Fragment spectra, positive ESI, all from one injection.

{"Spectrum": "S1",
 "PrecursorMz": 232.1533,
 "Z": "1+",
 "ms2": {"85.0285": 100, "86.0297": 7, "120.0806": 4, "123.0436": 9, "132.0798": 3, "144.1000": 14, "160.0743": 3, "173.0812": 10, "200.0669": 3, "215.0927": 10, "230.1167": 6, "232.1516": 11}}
acylcarnitine; CAR 4:0; C11H21NO4; [M+H]+. Elutes at 0.7 min.

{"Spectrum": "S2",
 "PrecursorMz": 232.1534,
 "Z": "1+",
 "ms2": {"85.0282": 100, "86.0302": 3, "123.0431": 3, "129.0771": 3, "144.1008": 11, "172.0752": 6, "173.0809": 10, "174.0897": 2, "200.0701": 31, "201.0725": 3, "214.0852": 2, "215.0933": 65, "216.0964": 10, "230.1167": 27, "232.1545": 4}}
acylcarnitine; CAR 4:0; C11H21NO4; [M+H]+. Elutes at 0.7 min.

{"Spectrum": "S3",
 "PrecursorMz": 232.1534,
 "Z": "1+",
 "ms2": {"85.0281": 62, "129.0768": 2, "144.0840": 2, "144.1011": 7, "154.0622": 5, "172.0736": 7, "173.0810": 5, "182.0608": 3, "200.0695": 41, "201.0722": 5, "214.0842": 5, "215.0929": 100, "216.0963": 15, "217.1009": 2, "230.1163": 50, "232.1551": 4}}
CAR 4:0, C11H21NO4, [M+H]+; acylcarnitine by its class-specific fragments. Elutes at 0.7 min.

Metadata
Source given for the study: food metagenome
Instrument: maXis
Material: food and beverage
Extract: ethanol
Method: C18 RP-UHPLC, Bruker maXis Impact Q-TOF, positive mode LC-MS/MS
Dataset: Global Foodomics dataset 3500
Tags: food
Accession: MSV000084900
